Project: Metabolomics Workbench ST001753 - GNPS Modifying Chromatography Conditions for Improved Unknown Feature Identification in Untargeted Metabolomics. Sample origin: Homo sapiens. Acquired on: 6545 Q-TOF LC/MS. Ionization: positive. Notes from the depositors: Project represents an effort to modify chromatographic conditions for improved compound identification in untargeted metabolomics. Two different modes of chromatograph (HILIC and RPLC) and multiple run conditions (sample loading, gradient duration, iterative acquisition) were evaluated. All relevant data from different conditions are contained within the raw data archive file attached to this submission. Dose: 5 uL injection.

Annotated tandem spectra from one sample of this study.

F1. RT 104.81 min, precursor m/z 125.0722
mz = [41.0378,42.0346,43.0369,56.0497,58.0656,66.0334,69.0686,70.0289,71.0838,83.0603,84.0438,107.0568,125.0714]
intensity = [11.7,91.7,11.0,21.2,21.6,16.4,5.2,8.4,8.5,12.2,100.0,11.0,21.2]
assignment = ["C3H5+","C2H4N+","","C3H6N+","C3H8N+","C4H4N+","","C3H4NO+","","C4H7N2+","C4H6NO+","","precursor"]
Call: The ion is C6H9N2O+.

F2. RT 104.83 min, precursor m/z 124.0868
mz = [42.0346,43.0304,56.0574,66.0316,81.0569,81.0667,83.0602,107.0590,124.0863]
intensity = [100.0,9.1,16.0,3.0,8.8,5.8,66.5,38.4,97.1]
assignment = ["C2H4N+","","","","","","C4H7N2+","","precursor"]
Call: The ion is C6H10N3+.

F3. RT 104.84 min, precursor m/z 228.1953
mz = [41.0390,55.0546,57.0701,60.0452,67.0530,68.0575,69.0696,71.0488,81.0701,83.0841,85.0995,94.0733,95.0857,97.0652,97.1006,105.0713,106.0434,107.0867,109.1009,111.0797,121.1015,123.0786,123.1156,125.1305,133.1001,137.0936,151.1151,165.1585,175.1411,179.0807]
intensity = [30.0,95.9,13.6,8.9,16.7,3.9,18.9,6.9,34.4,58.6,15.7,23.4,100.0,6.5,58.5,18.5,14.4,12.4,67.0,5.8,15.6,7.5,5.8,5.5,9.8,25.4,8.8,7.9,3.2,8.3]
assignment = ["C3H5+","C4H7+","C4H9+","C2H6NO+","","","C5H9+","C4H7O+","C6H9+","","","","C7H11+","C6H9O+","C7H13+","","","","C8H13+","C7H11O+","C9H13+","","","","C10H13+","","","","",""]
Call: The ion is C13H26NO2+.

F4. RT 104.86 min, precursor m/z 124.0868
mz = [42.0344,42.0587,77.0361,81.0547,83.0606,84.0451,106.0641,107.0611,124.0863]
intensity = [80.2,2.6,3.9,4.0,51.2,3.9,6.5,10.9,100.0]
assignment = ["C2H4N+","","","","C4H7N2+","","","C6H7N2+","precursor"]
Call: The ion is C6H10N3+.

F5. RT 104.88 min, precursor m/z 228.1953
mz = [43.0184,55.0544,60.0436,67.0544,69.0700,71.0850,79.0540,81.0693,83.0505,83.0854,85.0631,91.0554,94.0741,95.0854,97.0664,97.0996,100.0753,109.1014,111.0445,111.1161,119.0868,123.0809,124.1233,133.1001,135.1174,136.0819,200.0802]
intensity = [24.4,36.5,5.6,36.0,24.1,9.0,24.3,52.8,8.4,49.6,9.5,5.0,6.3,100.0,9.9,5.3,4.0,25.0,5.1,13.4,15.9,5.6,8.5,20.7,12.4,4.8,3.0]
assignment = ["C2H3O+","C4H7+","C2H6NO+","C5H7+","C5H9+","C5H11+","C6H7+","C6H9+","","C6H11+","","","","C7H11+","","","","C8H13+","C6H7O2+","C8H15+","","C8H11O+","","C10H13+","C10H15+","",""]
Call: The ion is C13H26NO2+.

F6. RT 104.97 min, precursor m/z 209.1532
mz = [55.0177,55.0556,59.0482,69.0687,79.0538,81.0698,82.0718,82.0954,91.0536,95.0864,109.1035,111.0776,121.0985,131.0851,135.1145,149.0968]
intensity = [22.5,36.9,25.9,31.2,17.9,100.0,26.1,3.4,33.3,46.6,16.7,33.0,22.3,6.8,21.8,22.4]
assignment = ["C3H3O+","","C3H7O+","","C6H7+","C6H9+","","","C7H7+","C7H11+","","","","C10H11+","","C10H13O+"]
Call: The ion is C13H21O2+.
Ranked candidates for C13H20O2 [M+H]+: 0.08 Carvyl propionate, C=C(C)C1CC=C(C)C(OC(=O)CC)C1 | 0.05 Isobornyl acrylate, C=CC(=O)OC1CC2CCC1(C)C2(C)C | 0.04 (5alpha,8beta,9beta)-5,9-Epoxy-3,6-megastigmadien-8-ol, CC1OC2(C)C=CCC(C)(C)C2=CC1O | 0.83 none of these

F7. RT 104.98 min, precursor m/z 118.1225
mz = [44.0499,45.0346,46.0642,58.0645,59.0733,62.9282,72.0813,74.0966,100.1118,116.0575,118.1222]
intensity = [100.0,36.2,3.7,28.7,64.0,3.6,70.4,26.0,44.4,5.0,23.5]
assignment = ["C2H6N+","","C2H8N+","C3H8N+","","","C4H10N+","C4H12N+","C6H14N+","","precursor"]
Call: Putatively N,N-Diethylethanolamine (C6H15NO, [M+H]+): CCN(CC)CCO. Compound class: Organic nitrogen compounds > Organonitrogen compounds.

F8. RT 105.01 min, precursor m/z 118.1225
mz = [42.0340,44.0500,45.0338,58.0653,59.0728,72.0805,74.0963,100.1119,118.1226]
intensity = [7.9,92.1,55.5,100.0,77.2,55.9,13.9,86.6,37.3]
assignment = ["","C2H6N+","C2H5O+","C3H8N+","","C4H10N+","C4H12N+","C6H14N+","precursor"]
Call: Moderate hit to N,N-Diethylethanolamine, CCN(CC)CCO; C6H15NO as [M+H]+. The formula is firmer than the structure.

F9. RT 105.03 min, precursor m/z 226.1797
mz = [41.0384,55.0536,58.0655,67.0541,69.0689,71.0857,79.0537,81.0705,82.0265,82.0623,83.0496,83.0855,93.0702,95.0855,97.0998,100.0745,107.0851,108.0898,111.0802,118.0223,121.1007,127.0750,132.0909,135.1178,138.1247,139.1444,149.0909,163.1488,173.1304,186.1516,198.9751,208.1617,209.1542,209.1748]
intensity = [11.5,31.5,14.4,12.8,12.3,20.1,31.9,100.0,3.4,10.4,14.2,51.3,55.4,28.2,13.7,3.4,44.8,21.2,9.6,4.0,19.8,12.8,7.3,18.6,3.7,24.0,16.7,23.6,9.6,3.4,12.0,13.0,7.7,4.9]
assignment = ["C3H5+","C4H7+","C3H8N+","C5H7+","C5H9+","C5H11+","C6H7+","C6H9+","","","C5H7O+","C6H11+","C7H9+","C7H11+","","","C8H11+","","C7H11O+","","C9H13+","C7H11O2+","","","","","","C12H19+","","","","","C13H21O2+",""]
Call: The ion is C13H24NO2+.

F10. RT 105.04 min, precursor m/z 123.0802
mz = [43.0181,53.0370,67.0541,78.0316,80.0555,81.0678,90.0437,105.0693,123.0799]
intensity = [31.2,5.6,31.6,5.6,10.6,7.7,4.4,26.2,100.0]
assignment = ["C2H3O+","","C5H7+","","","","","C8H9+","precursor"]
Call: The ion is C8H11O+.
Ranked candidates for C8H10O [M+H]+: 0.12 tetracyclo[3.3.0.02,8.04,6]octan-3-ol, OC1C2C3CC4C1C4C32 | 0.06 3-cyclopent-3-en-1-ylpropa-1,2-dien-1-ol, OC=C=CC1CC=CC1 | 0.03 octa-3,6,7-trien-2-one, C=C=CCC=CC(C)=O | 0.79 none of these

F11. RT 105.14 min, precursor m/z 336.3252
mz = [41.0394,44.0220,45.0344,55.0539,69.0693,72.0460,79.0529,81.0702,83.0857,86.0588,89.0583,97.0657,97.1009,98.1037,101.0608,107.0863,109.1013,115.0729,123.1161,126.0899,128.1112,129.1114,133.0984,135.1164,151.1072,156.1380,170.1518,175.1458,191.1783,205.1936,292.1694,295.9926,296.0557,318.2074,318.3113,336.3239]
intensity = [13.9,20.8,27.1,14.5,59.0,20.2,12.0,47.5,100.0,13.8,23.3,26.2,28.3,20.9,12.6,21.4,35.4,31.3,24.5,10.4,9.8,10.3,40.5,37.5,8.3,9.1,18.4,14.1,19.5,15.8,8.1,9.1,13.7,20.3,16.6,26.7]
assignment = ["C3H5+","","C2H5O+","C4H7+","C5H9+","","","C6H9+","C6H11+","","","C6H9O+","C7H13+","","","C8H11+","C8H13+","","C9H15+","","","","","C10H15+","","C9H18NO+","","","C14H23+","","","","","","","precursor"]
Call: The ion is C22H42NO+.

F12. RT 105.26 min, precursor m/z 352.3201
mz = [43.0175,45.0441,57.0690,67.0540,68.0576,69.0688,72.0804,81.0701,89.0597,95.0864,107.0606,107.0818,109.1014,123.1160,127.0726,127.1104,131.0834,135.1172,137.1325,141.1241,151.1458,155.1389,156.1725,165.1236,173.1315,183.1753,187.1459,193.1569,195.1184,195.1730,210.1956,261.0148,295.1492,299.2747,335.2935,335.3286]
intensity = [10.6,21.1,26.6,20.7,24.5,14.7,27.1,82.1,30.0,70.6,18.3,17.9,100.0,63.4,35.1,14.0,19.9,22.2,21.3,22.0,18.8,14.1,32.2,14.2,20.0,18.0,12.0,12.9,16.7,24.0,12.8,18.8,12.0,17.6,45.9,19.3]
assignment = ["C2H3O+","","C4H9+","C5H7+","","C5H9+","C4H10N+","C6H9+","","C7H11+","","","C8H13+","C9H15+","","","","C10H15+","C10H17+","","","","","","C13H17+","","","","","C13H23O+","","","","C22H35+","C22H39O2+",""]
Call: Ion formula probably C22H42NO2+.

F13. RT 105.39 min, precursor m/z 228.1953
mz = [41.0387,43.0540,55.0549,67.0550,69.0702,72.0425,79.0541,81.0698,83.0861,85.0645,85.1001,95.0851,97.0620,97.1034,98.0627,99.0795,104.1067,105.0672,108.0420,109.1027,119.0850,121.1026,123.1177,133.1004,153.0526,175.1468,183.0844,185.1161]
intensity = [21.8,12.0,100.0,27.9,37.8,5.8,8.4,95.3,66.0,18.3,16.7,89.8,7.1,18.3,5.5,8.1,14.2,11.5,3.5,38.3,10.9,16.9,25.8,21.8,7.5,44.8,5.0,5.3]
assignment = ["C3H5+","C3H7+","C4H7+","C5H7+","C5H9+","","C6H7+","C6H9+","C6H11+","C5H9O+","C6H13+","C7H11+","","","","C6H11O+","C5H14NO+","","","","C9H11+","","","C10H13+","","","",""]
Call: The ion is C13H26NO2+.

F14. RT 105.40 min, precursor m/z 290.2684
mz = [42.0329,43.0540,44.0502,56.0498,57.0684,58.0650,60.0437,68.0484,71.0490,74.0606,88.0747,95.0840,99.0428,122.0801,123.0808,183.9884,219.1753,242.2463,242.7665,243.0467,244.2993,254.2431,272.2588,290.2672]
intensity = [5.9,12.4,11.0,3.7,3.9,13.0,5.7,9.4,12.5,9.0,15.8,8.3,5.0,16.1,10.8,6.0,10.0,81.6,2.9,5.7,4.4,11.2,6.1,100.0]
assignment = ["C2H4N+","C3H7+","C2H6N+","C3H6N+","","C3H8N+","C2H6NO+","","C4H7O+","C3H8NO+","C4H10NO+","","","C4H12NO3+","C8H11O+","","","C15H32NO+","","","","","C16H34NO2+","precursor"]
Call: The ion is C16H36NO3+.

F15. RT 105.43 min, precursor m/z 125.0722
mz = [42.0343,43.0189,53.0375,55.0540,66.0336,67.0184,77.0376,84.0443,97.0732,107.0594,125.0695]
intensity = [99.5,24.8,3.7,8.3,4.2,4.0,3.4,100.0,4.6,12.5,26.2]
assignment = ["C2H4N+","","","C4H7+","C4H4N+","C4H3O+","","C4H6NO+","","C6H7N2+","precursor"]
Call: The ion is C6H9N2O+.

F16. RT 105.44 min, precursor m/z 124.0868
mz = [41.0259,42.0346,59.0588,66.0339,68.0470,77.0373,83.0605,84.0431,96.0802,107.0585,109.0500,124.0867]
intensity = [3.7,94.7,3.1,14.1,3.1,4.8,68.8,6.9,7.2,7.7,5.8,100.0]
assignment = ["","C2H4N+","","C4H4N+","","","C4H7N2+","","","","","precursor"]
Call: The ion is C6H10N3+.

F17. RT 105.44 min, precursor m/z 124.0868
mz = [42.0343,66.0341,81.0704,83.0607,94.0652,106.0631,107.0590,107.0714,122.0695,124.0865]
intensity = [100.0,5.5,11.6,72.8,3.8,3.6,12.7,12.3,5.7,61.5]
assignment = ["C2H4N+","C4H4N+","","C4H7N2+","","","","","","precursor"]
Call: The ion is C6H10N3+.

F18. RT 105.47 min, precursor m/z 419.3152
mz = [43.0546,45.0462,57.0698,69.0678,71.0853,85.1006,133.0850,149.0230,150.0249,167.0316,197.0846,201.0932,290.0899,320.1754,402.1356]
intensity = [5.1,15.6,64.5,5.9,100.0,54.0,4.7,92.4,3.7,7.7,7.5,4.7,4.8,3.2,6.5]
assignment = ["C3H7+","","C4H9+","","C5H11+","C6H13+","","C8H5O3+","","","","","","",""]
Call: Level 2: Bis(3,5,5-trimethylhexyl) phthalate | C26H42O4 | [M+H]+ | CC(C)(C)CC(C)CCOC(=O)c1ccccc1C(=O)OCCC(C)CC(C)(C)C The spectrum does not separate it from Maxacalcitol (C=C1C(=CC=C2CCCC3(C)C2CCC3C(C)OCCC(C)(C)O)CC(O)CC1O).
